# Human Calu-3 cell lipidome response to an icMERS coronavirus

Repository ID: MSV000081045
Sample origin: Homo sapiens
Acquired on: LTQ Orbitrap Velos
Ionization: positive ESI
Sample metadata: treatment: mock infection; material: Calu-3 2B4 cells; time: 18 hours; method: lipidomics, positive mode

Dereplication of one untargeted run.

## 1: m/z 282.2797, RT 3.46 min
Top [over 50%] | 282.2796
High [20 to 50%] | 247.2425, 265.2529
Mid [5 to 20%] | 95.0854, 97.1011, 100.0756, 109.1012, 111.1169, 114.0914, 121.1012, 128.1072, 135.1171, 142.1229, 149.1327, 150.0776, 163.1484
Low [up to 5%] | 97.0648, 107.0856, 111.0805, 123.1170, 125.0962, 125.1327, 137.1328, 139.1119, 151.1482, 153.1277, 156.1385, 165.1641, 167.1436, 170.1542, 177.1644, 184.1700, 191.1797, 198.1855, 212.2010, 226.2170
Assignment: FA 18:1 amide, C18H35NO, [M+H]+ (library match). The chain is known only by its carbons and double bonds.
Assigned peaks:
  282.2796: precursor
  265.2529: C18H33O+ (loss of NH3)
  247.2425: C18H31+ (loss of H2O + NH3)
  226.2170: C14H28NO+ (loss of C4H8)
  212.2010: C13H26NO+ (loss of C5H10)
  198.1855: C12H24NO+ (loss of C6H12)
  184.1700: C11H22NO+ (loss of C7H14)
  170.1542: C10H20NO+
  167.1436: C11H19O+
  165.1641: C12H21+
  156.1385: C9H18NO+
  153.1277: C10H17O+
  151.1482: C11H19+
  149.1327: C11H17+
  142.1229: C8H16NO+
  139.1119: C9H15O+
  137.1328: C10H17+
  135.1171: C10H15+
  128.1072: C7H14NO+
  125.1327: C9H17+
  125.0962: C8H13O+
  123.1170: C9H15+
  121.1012: C9H13+
  114.0914: C6H12NO+
  111.1169: C8H15+
  111.0805: C7H11O+
  109.1012: C8H13+
  107.0856: C8H11+
  100.0756: C5H10NO+
  97.1011: C7H13+
  97.0648: C6H9O+
  95.0854: C7H11+

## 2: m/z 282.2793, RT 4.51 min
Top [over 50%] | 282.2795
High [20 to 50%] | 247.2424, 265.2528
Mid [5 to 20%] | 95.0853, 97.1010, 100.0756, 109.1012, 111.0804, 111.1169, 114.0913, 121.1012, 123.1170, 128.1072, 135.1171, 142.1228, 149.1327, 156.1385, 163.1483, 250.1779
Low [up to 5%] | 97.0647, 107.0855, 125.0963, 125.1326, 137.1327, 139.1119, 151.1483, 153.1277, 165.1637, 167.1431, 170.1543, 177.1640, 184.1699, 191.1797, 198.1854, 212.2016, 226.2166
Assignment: C18H35NO, seen as [M+H]+: FA 18:1 amide.
Assigned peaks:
  282.2795: precursor
  265.2528: C18H33O+ (loss of NH3)
  247.2424: C18H31+ (loss of H2O + NH3)
  226.2166: C14H28NO+ (loss of C4H8)
  212.2016: C13H26NO+ (loss of C5H10)
  198.1854: C12H24NO+ (loss of C6H12)
  184.1699: C11H22NO+ (loss of C7H14)
  170.1543: C10H20NO+
  167.1431: C11H19O+
  165.1637: C12H21+
  156.1385: C9H18NO+
  153.1277: C10H17O+
  151.1483: C11H19+
  149.1327: C11H17+
  142.1228: C8H16NO+
  139.1119: C9H15O+
  137.1327: C10H17+
  135.1171: C10H15+
  128.1072: C7H14NO+
  125.1326: C9H17+
  125.0963: C8H13O+
  123.1170: C9H15+
  121.1012: C9H13+
  114.0913: C6H12NO+
  111.1169: C8H15+
  111.0804: C7H11O+
  109.1012: C8H13+
  107.0855: C8H11+
  100.0756: C5H10NO+
  97.1010: C7H13+
  97.0647: C6H9O+
  95.0853: C7H11+

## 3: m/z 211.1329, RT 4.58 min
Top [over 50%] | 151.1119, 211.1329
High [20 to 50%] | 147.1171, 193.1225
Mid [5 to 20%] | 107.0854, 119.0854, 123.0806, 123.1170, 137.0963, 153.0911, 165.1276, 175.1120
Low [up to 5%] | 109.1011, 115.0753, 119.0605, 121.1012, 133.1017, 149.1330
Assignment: Ion C12H19O3+, likely [M+H]+ of C12H18O3; structure open. Confidence 0.96.
Assigned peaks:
  211.1329: precursor
  193.1225: C12H17O2+ (loss of H2O)
  175.1120: C12H15O+ (loss of 2 H2O)
  165.1276: C11H17O+ (loss of CH2O2)
  153.0911: C9H13O2+ (loss of C3H6O)
  151.1119: C10H15O+ (loss of C2H4O2)
  147.1171: C11H15+ (loss of CH2O2 + H2O)
  137.0963: C9H13O+ (loss of C3H6O2)
  123.1170: C9H15+ (loss of C3H4O3)
  123.0806: C8H11O+ (loss of C4H8O2)
  119.0854: C9H11+ (loss of C3H8O3)
  115.0753: C6H11O2+ (loss of C6H8O)
  109.1011: C8H13+
  107.0854: C8H11+
Ranked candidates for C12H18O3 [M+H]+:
  Jasmonic acid, CCC=CCC1C(=O)CCC1CC(=O)O 24%
  9-ethyl-6,12-dioxatricyclo[7.2.1.01,7]dodecan-5-one, CCC12CCC3(CCCC(=O)OC3C1)O2 9%
  4a,7,7-trimethyl-4,6,8,8a-tetrahydro-3H-chromene-2,5-dione, CC1(C)CC(=O)C2(C)CCC(=O)OC2C1 4%
  2,5'-dimethyl-5'-vinylhexahydro-2,2'-bifuran-5(2h)-one, C=CC1(C)CCC(C2(C)CCC(=O)O2)O1 3%
  none of these 60%

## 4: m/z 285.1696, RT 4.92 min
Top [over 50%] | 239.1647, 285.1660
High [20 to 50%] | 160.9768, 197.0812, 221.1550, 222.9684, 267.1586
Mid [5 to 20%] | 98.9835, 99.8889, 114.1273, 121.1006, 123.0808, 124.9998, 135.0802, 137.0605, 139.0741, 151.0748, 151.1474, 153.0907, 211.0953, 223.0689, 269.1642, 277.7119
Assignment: Ion formula C15H25O5+; adduct and structure open. Confidence 0.99.
Assigned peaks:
  267.1586: C15H23O4+ (loss of H2O)
  239.1647: C14H23O3+ (loss of CH2O2)
  197.0812: C10H13O4+ (loss of C5H12O)
  153.0907: C9H13O2+
  151.1474: C11H19+
  151.0748: C9H11O2+
  137.0605: C8H9O2+
  135.0802: C9H11O+
  123.0808: C8H11O+
  121.1006: C9H13+

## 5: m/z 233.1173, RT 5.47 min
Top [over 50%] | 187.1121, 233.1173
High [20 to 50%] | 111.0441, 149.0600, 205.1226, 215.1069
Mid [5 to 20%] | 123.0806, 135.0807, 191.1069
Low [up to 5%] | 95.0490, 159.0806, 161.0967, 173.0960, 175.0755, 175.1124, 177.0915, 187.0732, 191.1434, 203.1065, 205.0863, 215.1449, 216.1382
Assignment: Ion C14H17O3+, likely [M+H]+ of C14H16O3; structure open. Confidence 0.70.
Assigned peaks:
  233.1173: precursor
  215.1069: C14H15O2+ (loss of H2O)
  205.1226: C13H17O2+ (loss of CO)
  191.1069: C12H15O2+ (loss of C2H2O)
  187.1121: C13H15O+ (loss of CH2O2)
  177.0915: C11H13O2+ (loss of C3H4O)
  175.0755: C11H11O2+ (loss of C3H6O)
  161.0967: C11H13O+ (loss of C3H4O2)
  159.0806: C11H11O+ (loss of C3H6O2)
  149.0600: C9H9O2+ (loss of C5H8O)
  135.0807: C9H11O+ (loss of C5H6O2)
  123.0806: C8H11O+
  111.0441: C6H7O2+
  95.0490: C6H7O+
